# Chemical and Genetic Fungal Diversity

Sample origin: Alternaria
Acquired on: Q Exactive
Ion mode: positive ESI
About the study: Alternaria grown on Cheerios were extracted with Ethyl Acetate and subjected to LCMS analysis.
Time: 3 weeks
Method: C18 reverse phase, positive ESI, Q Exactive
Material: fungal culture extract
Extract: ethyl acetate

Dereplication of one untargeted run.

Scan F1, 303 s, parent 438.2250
m/z:81.0699 rel:2 id:C6H9+, m/z:95.0855 rel:1 id:C7H11+, m/z:111.0806 rel:1 id:C7H11O+, m/z:123.1168 rel:2 id:C9H15+, m/z:210.0374 rel:4 id:C7H9NNaO5+, m/z:265.1594 rel:2 id:C19H21O+ loss of C5H12NNaO4, m/z:279.1376 rel:1 id:C19H19O2+ loss of C5H14NNaO3, m/z:394.1988 rel:23 id:C22H29NNaO4+ loss of C2H4O, m/z:395.2026 rel:4, m/z:438.2250 rel:100 id:C24H33NNaO5+ precursor
Interpretation: Likely formula C24H33NO5 ([M+Na]+, ion C24H33NNaO5+). Estimated probability 0.92.

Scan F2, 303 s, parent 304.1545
m/z:113.0598 rel:38 id:C6H9O2+ loss of C11H13NO2, m/z:200.0708 rel:4, m/z:212.0706 rel:5, m/z:240.1384 rel:13 id:C16H18NO+ loss of CH2O2 + H2O, m/z:268.1333 rel:100 id:C17H18NO2+ loss of 2 H2O, m/z:269.1362 rel:10, m/z:286.1439 rel:37 id:C17H20NO3+ loss of H2O, m/z:287.1442 rel:3, m/z:304.1545 rel:36 id:C17H22NO4+ precursor
Interpretation: Composition C17H22NO4+; not identified further. Estimated probability 1.00.

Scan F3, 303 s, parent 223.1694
m/z:67.0544 rel:24 id:C5H7+ loss of C9H16O2, m/z:81.0699 rel:83 id:C6H9+ loss of C8H14O2, m/z:93.0699 rel:18 id:C7H9+ loss of C7H14O2, m/z:95.0855 rel:100 id:C7H11+ loss of C7H12O2, m/z:107.0856 rel:18 id:C8H11+ loss of C6H12O2, m/z:109.1012 rel:42 id:C8H13+ loss of C6H10O2, m/z:121.1012 rel:18, m/z:163.1482 rel:17 id:C12H19+ loss of C2H4O2, m/z:187.1483 rel:21 id:C14H19+ loss of 2 H2O, m/z:223.1689 rel:33 id:C14H23O2+ precursor
Interpretation: Composition C14H23O2+; not identified further. Estimated probability 1.00.

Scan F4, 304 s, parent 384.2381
m/z:85.0648 rel:11 id:C5H9O+, m/z:109.0649 rel:27 id:C7H9O+, m/z:119.0856 rel:10 id:C9H11+, m/z:133.1013 rel:8 id:C10H13+, m/z:137.0598 rel:61 id:C8H9O2+, m/z:161.0961 rel:20 id:C11H13O+, m/z:271.1694 rel:8 id:C18H23O2+ loss of C2H11NO4, m/z:289.1800 rel:14 id:C18H25O3+ loss of C2H9NO3, m/z:307.1904 rel:100 id:C18H27O4+ loss of C2H7NO2, m/z:308.1939 rel:13
Interpretation: Composition C20H34NO6+; not identified further. Estimated probability 0.99.

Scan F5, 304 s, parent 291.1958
m/z:81.0699 rel:27 id:C6H9+, m/z:93.0699 rel:15 id:C7H9+ loss of C11H18O3, m/z:95.0856 rel:27 id:C7H11+ loss of C11H16O3, m/z:109.0649 rel:13 id:C7H9O+ loss of C11H18O2, m/z:119.0856 rel:30 id:C9H11+ loss of C9H16O3, m/z:145.1012 rel:20 id:C11H13+ loss of C7H14O3, m/z:147.0805 rel:22 id:C10H11O+ loss of C8H16O2, m/z:161.0962 rel:13 id:C11H13O+ loss of C7H14O2, m/z:273.1850 rel:47 id:C18H25O2+ loss of H2O, m/z:291.1956 rel:100 id:C18H27O3+ precursor
Interpretation: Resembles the [M+H-2H2O]+ spectrum of FA 18:2;O3 (m/z 293.2111); the precursor differs by -H2. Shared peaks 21, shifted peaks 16. That gives C18H27O3+. Treat the relationship as a lead only.

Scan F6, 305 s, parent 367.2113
m/z:81.0700 rel:19 id:C6H9+, m/z:85.0648 rel:21 id:C5H9O+, m/z:93.0700 rel:18 id:C7H9+, m/z:109.0649 rel:61 id:C7H9O+, m/z:119.0856 rel:21 id:C9H11+, m/z:133.1013 rel:19 id:C10H13+, m/z:137.0598 rel:100 id:C8H9O2+, m/z:161.0962 rel:35 id:C11H13O+, m/z:289.1801 rel:20 id:C18H25O3+ loss of C2H6O3, m/z:307.1906 rel:92 id:C18H27O4+ loss of C2H4O2
Interpretation: Composition C20H31O6+; not identified further. Estimated probability 1.00.

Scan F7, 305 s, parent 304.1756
m/z:113.0597 rel:100 id:C6H9O2+ loss of C8H17NO4, m/z:114.0631 rel:3, m/z:240.1384 rel:4, m/z:268.1333 rel:29, m/z:286.1439 rel:12
Interpretation: Likely formula C14H22O6 ([M+NH4]+, ion C14H26NO6+). Class: Carboxylic acids and derivatives. Estimated probability 0.94.
Ranked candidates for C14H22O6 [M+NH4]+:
C=C(C)C(=O)OCCOCCOCCOC(=O)C(=C)C: 0.59
something else: 0.41

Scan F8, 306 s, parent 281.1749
m/z:95.0856 rel:31 id:C7H11+ loss of C9H14O4, m/z:119.0856 rel:49 id:C9H11+ loss of C7H14O4, m/z:139.0755 rel:55 id:C8H11O2+ loss of C8H14O2, m/z:153.0910 rel:35 id:C9H13O2+ loss of C7H12O2, m/z:165.0910 rel:36 id:C10H13O2+ loss of C6H12O2, m/z:175.1482 rel:75 id:C13H19+ loss of C3H6O4, m/z:217.1588 rel:55 id:C15H21O+ loss of CH2O2 + H2O, m/z:235.1694 rel:96 id:C15H23O2+ loss of CH2O2, m/z:245.1537 rel:100 id:C16H21O2+ loss of 2 H2O, m/z:263.1644 rel:58 id:C16H23O3+ loss of H2O
Interpretation: Likely formula C16H24O4 ([M+H]+, ion C16H25O4+). Estimated probability 0.97.
Ranked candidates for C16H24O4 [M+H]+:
CC1CCCC=CC2CC(O)CC2C(O)C=CC(=O)O1: 0.24
CC12CCC3C(C)(C(=O)O)CCCC3(C)C1CC(=O)O2: 0.03
something else: 0.73

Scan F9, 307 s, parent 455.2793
m/z:93.0700 rel:33 id:C7H9+, m/z:97.0648 rel:35 id:C6H9O+, m/z:123.1168 rel:32 id:C9H15+, m/z:150.0551 rel:40, m/z:219.1015 rel:59 id:C13H15O3+, m/z:286.1432 rel:48, m/z:420.2163 rel:39, m/z:437.2690 rel:56 id:C28H37O4+ loss of H2O, m/z:438.2253 rel:53, m/z:455.2814 rel:100 id:C28H39O5+ precursor
Interpretation: Composition C28H39O5+; not identified further. Estimated probability 0.95.

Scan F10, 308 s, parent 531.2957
m/z:85.0648 rel:32 id:C5H9O+, m/z:95.0492 rel:18 id:C6H7O+, m/z:113.0597 rel:35 id:C6H9O2+, m/z:123.0805 rel:20 id:C8H11O+, m/z:267.1745 rel:42 id:C19H23O+, m/z:297.2213 rel:38 id:C21H29O+, m/z:409.2736 rel:42 id:C27H37O3+ loss of C3H6O5, m/z:455.2426 rel:25 id:C27H35O6+ loss of C3H8O2, m/z:513.2845 rel:48 id:C30H41O7+ loss of H2O, m/z:531.2948 rel:100 id:C30H43O8+ precursor
Interpretation: Composition C30H43O8+; not identified further. Estimated probability 0.98.

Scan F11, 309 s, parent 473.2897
m/z:71.0493 rel:100 id:C4H7O+, m/z:95.0856 rel:32 id:C7H11+, m/z:97.0650 rel:35 id:C6H9O+, m/z:107.0856 rel:43 id:C8H11+, m/z:111.0806 rel:51 id:C7H11O+, m/z:132.0446 rel:54, m/z:150.0551 rel:99, m/z:219.1016 rel:49 id:C13H15O3+, m/z:455.2792 rel:50 id:C28H39O5+ loss of H2O, m/z:473.2899 rel:72 id:C28H41O6+ precursor
Interpretation: Composition C28H41O6+; not identified further. Estimated probability 1.00.

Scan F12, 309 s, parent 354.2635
m/z:81.0700 rel:18 id:C6H9+, m/z:93.0700 rel:13 id:C7H9+, m/z:95.0856 rel:17 id:C7H11+, m/z:121.1012 rel:14, m/z:156.1021 rel:30 id:C8H14NO2+ loss of C12H22O2, m/z:168.1020 rel:22 id:C9H14NO2+ loss of C11H22O2, m/z:250.1804 rel:31 id:C15H24NO2+ loss of C5H12O2, m/z:266.2116 rel:18 id:C16H28NO2+ loss of C4H8O2, m/z:277.2169 rel:17 id:C18H29O2+ loss of C2H7NO2, m/z:294.2065 rel:100 id:C17H28NO3+ loss of C3H8O
Interpretation: Composition C20H36NO4+; not identified further. Estimated probability 0.95.

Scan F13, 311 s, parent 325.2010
m/z:83.0856 rel:100 id:C6H11+, m/z:95.0856 rel:40 id:C7H11+, m/z:111.0805 rel:56 id:C7H11O+, m/z:139.0755 rel:38 id:C8H11O2+ loss of C10H18O3, m/z:175.0967 rel:76 id:C8H15O4+ loss of C10H14O, m/z:177.0911 rel:39 id:C11H13O2+ loss of C7H16O3, m/z:209.1172 rel:31 id:C12H17O3+ loss of C6H12O2, m/z:271.1696 rel:40 id:C18H23O2+ loss of 3 H2O, m/z:282.1854 rel:28, m/z:289.1800 rel:76 id:C18H25O3+ loss of 2 H2O
Interpretation: Composition C18H29O5+; not identified further. Estimated probability 1.00.

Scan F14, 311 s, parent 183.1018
m/z:113.9638 rel:5, m/z:123.0441 rel:9 id:C7H7O2+ loss of C3H8O, m/z:125.0598 rel:13 id:C7H9O2+ loss of C3H6O, m/z:139.0755 rel:17 id:C8H11O2+ loss of C2H4O, m/z:141.0547 rel:100 id:C7H9O3+ loss of C3H6, m/z:142.0584 rel:4, m/z:165.0911 rel:13 id:C10H13O2+ loss of H2O, m/z:166.0854 rel:5, m/z:167.0704 rel:10, m/z:183.1017 rel:59 id:C10H15O3+ precursor
Interpretation: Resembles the [M+H]+ spectrum of 2-Methyl-5-(prop-1-en-2-yl)cyclohex-3-enone (C=C(C)C1C=CC(C)C(=O)C1, m/z 151.1117); the precursor differs by +O2. 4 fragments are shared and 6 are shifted. That gives C10H14O3 ([M+H]+). The link is tentative.

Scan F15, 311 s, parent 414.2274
m/z:105.0700 rel:52 id:C8H9+, m/z:161.1325 rel:68 id:C12H17+, m/z:162.0550 rel:46 id:C9H8NO2+, m/z:164.0706 rel:63 id:C9H10NO2+, m/z:190.0864 rel:66 id:C11H12NO2+, m/z:208.0969 rel:59 id:C11H14NO3+, m/z:282.1853 rel:89 id:C19H24NO+ loss of C5H8O4, m/z:296.2007 rel:29 id:C20H26NO+ loss of C4H6O4, m/z:324.1958 rel:100 id:C21H26NO2+ loss of C3H6O3, m/z:352.1907 rel:32 id:C22H26NO3+ loss of C2H6O2
Interpretation: Likely formula C24H31NO5 ([M+H]+, ion C24H32NO5+). Estimated probability 0.80.

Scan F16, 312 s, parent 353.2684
m/z:67.0544 rel:76 id:C5H7+, m/z:81.0700 rel:100 id:C6H9+, m/z:93.0699 rel:35 id:C7H9+, m/z:95.0856 rel:83 id:C7H11+, m/z:107.0856 rel:33 id:C8H11+, m/z:109.1013 rel:46 id:C8H13+, m/z:121.1012 rel:34, m/z:135.1169 rel:32 id:C10H15+, m/z:261.2215 rel:85 id:C18H29O+ loss of C3H8O3, m/z:353.2687 rel:42 id:C21H37O4+ precursor
Interpretation: Composition C21H37O4+; not identified further. Estimated probability 1.00.

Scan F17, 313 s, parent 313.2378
m/z:67.0544 rel:35 id:C5H7+, m/z:81.0700 rel:53 id:C6H9+, m/z:93.0699 rel:30 id:C7H9+, m/z:95.0856 rel:45 id:C7H11+, m/z:107.0856 rel:34 id:C8H11+, m/z:109.1013 rel:29 id:C8H13+, m/z:121.1012 rel:36, m/z:135.1169 rel:40 id:C10H15+ loss of C8H18O4, m/z:277.2163 rel:100 id:C18H29O2+ loss of 2 H2O, m/z:295.2273 rel:42 id:C18H31O3+ loss of H2O
Interpretation: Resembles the [M+H-H2O]+ spectrum of FA 18:2;O3 (m/z 311.2217); the precursor differs by +H2. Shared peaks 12, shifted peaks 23. That gives C18H33O4+. Suggests two more hydrogens (a reduced form). The scaffold is a hypothesis.

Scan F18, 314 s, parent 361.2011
m/z:81.0700 rel:25 id:C6H9+, m/z:95.0856 rel:25 id:C7H11+, m/z:119.0857 rel:32 id:C9H11+, m/z:123.0442 rel:32 id:C7H7O2+, m/z:145.1014 rel:26 id:C11H13+, m/z:187.1483 rel:25 id:C14H19+ loss of C7H10O5, m/z:315.1956 rel:27 id:C20H27O3+ loss of CH2O2, m/z:325.1798 rel:31 id:C21H25O3+ loss of 2 H2O, m/z:343.1897 rel:56 id:C21H27O4+ loss of H2O, m/z:361.1992 rel:100 id:C21H29O5+ precursor
Interpretation: Composition C21H29O5+; not identified further. Estimated probability 1.00.

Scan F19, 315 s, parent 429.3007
m/z:85.0648 rel:12 id:C5H9O+, m/z:97.0649 rel:11 id:C6H9O+, m/z:113.0597 rel:11 id:C6H9O2+, m/z:251.1796 rel:14 id:C19H23+ loss of C8H18O4, m/z:269.1901 rel:100 id:C19H25O+ loss of C8H16O3, m/z:270.1935 rel:13, m/z:353.2475 rel:13 id:C24H33O2+ loss of C3H8O2, m/z:411.2893 rel:58 id:C27H39O3+ loss of H2O, m/z:412.2915 rel:14, m/z:429.2998 rel:39 id:C27H41O4+ precursor
Interpretation: Composition C27H41O4+; not identified further. Class: Steroids and steroid derivatives. Estimated probability 1.00.

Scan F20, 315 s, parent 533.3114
m/z:85.0648 rel:65 id:C5H9O+, m/z:95.0492 rel:28 id:C6H7O+, m/z:113.0597 rel:72 id:C6H9O2+, m/z:251.1795 rel:35 id:C19H23+, m/z:269.1901 rel:47 id:C19H25O+, m/z:281.2264 rel:73 id:C21H29+, m/z:411.2894 rel:48 id:C27H39O3+ loss of C3H6O5, m/z:457.2586 rel:41 id:C27H37O6+ loss of C3H8O2, m/z:515.3005 rel:100 id:C30H43O7+ loss of H2O, m/z:533.3109 rel:44 id:C30H45O8+ precursor
Interpretation: Composition C30H45O8+; not identified further. Estimated probability 0.99.

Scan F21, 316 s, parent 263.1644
m/z:79.0543 rel:14 id:C6H7+ loss of C10H16O3, m/z:81.0335 rel:12 id:C5H5O+ loss of C11H18O2, m/z:93.0699 rel:21 id:C7H9+ loss of C9H14O3, m/z:108.0570 rel:20 id:C7H8O+•, m/z:117.0699 rel:13 id:C9H9+ loss of C7H14O3, m/z:129.0547 rel:14 id:C6H9O3+ loss of C10H14, m/z:155.0703 rel:37 id:C8H11O3+ loss of C8H12, m/z:181.0860 rel:26 id:C10H13O3+ loss of C6H10, m/z:194.0939 rel:32 id:C11H14O3+•, m/z:263.1642 rel:100 id:C16H23O3+ precursor
Interpretation: Composition C16H23O3+; not identified further. Estimated probability 1.00.

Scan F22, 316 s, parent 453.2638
m/z:81.0700 rel:34 id:C6H9+, m/z:99.0805 rel:73 id:C6H11O+, m/z:109.1013 rel:59 id:C8H13+, m/z:237.1276 rel:36 id:C17H17O+, m/z:255.1382 rel:47 id:C17H19O2+ loss of C11H18O3, m/z:279.1385 rel:39 id:C19H19O2+ loss of C9H18O3, m/z:281.1537 rel:47 id:C19H21O2+ loss of C9H16O3, m/z:417.2431 rel:36 id:C28H33O3+ loss of 2 H2O, m/z:435.2553 rel:48, m/z:453.2629 rel:100 id:C28H37O5+ precursor
Interpretation: Composition C28H37O5+; not identified further. Estimated probability 0.99.

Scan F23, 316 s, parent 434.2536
m/z:74.0601 rel:29 id:C3H8NO+, m/z:102.0551 rel:27 id:C4H8NO2+, m/z:120.0656 rel:74 id:C4H10NO3+, m/z:135.0441 rel:30 id:C8H7O2+, m/z:213.1640 rel:31 id:C16H21+, m/z:251.1796 rel:30 id:C19H23+ loss of C5H13NO6, m/z:253.1952 rel:22 id:C19H25+ loss of C5H11NO6, m/z:271.2059 rel:100 id:C19H27O+ loss of C5H9NO5, m/z:398.2330 rel:21 id:C24H32NO4+ loss of 2 H2O, m/z:416.2434 rel:47 id:C24H34NO5+ loss of H2O
Interpretation: Likely formula C24H35NO6 ([M+H]+, ion C24H36NO6+). Estimated probability 0.89.

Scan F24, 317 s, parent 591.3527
m/z:85.0285 rel:9 id:C4H5O2+, m/z:269.1902 rel:100 id:C19H25O+, m/z:270.1935 rel:10, m/z:353.2475 rel:14 id:C24H33O2+, m/z:368.2660 rel:7, m/z:385.2737 rel:8 id:C25H37O3+, m/z:386.2770 rel:20, m/z:411.2894 rel:44 id:C27H39O3+ loss of C6H12O6, m/z:412.2929 rel:7, m/z:429.2998 rel:34 id:C27H41O4+ loss of C6H10O5
Interpretation: Likely formula C33H50O9 ([M+H]+, ion C33H51O9+). Estimated probability 0.98.

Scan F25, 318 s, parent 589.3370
m/z:95.0855 rel:7 id:C7H11+, m/z:107.0855 rel:7 id:C8H11+, m/z:109.0284 rel:8 id:C6H5O2+, m/z:127.0390 rel:7 id:C6H7O3+, m/z:135.1169 rel:8 id:C10H15+, m/z:187.0602 rel:7 id:C8H11O5+, m/z:349.2525 rel:11 id:C25H33O+, m/z:367.2629 rel:34 id:C25H35O2+, m/z:385.2735 rel:100 id:C25H37O3+, m/z:386.2769 rel:13
Interpretation: Composition C33H49O9+; not identified further. Estimated probability 0.96.

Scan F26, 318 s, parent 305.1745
m/z:113.0597 rel:31 id:C6H9O2+ loss of C12H16O2, m/z:139.0391 rel:7 id:C7H7O3+ loss of C11H18O, m/z:165.0547 rel:43 id:C9H9O3+ loss of C9H16O, m/z:231.1017 rel:7 id:C14H15O3+ loss of C4H10O, m/z:232.1092 rel:7, m/z:268.1333 rel:19, m/z:269.1341 rel:7, m/z:286.1440 rel:9, m/z:287.1646 rel:100 id:C18H23O3+ loss of H2O, m/z:288.1678 rel:12
Interpretation: Composition C18H25O4+; not identified further. Estimated probability 1.00.

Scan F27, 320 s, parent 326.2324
m/z:81.0699 rel:22 id:C6H9+, m/z:95.0856 rel:100 id:C7H11+, m/z:109.0649 rel:20 id:C7H9O+, m/z:113.0961 rel:66 id:C7H13O+, m/z:137.0598 rel:37 id:C8H9O2+ loss of C10H23NO2, m/z:163.1118 rel:22 id:C11H15O+ loss of C7H17NO3, m/z:165.0911 rel:22 id:C10H13O2+ loss of C8H19NO2, m/z:273.1850 rel:38 id:C18H25O2+ loss of 2 H2O + NH3, m/z:291.1957 rel:69 id:C18H27O3+ loss of H2O + NH3, m/z:309.2065 rel:62 id:C18H29O4+ loss of NH3
Interpretation: Likely formula C18H28O4 ([M+NH4]+, ion C18H32NO4+). Estimated probability 0.95.

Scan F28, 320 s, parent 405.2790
m/z:83.0855 rel:15 id:C6H11+, m/z:111.0805 rel:23 id:C7H11O+, m/z:123.1169 rel:18 id:C9H15+, m/z:139.1118 rel:18 id:C9H15O+, m/z:225.1277 rel:19 id:C16H17O+ loss of C12H20O, m/z:239.1431 rel:24 id:C17H19O+ loss of C11H18O, m/z:265.1588 rel:83 id:C19H21O+ loss of C9H16O, m/z:267.1739 rel:15 id:C19H23O+ loss of C9H14O, m/z:387.2684 rel:17 id:C28H35O+ loss of H2O, m/z:405.2784 rel:100 id:C28H37O2+ precursor
Interpretation: Tentative composition C28H37O2+. Estimated probability 0.77.

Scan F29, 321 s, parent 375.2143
m/z:60.0447 rel:2, m/z:81.0699 rel:3 id:C6H9+, m/z:95.0855 rel:4 id:C7H11+, m/z:109.1014 rel:4 id:C8H13+, m/z:121.1012 rel:2, m/z:279.2325 rel:3 id:C18H31O2+ loss of C2HNaO3, m/z:315.1931 rel:31 id:C18H28NaO3+ loss of C2H4O2, m/z:316.1925 rel:7, m/z:357.2530 rel:2, m/z:375.2146 rel:100 id:C20H32NaO5+ precursor
Interpretation: Likely formula C20H32O5 ([M+Na]+, ion C20H32NaO5+). Estimated probability 0.97.

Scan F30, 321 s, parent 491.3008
m/z:69.0700 rel:100 id:C5H9+, m/z:83.0856 rel:45 id:C6H11+, m/z:95.0855 rel:42 id:C7H11+, m/z:107.0856 rel:28 id:C8H11+, m/z:123.1169 rel:40 id:C9H15+, m/z:387.2683 rel:42, m/z:437.2688 rel:49 id:C28H37O4+ loss of 3 H2O, m/z:455.2767 rel:33, m/z:473.2885 rel:49, m/z:491.2999 rel:58 id:C28H43O7+ precursor
Interpretation: Composition C28H43O7+; not identified further. Estimated probability 0.98.
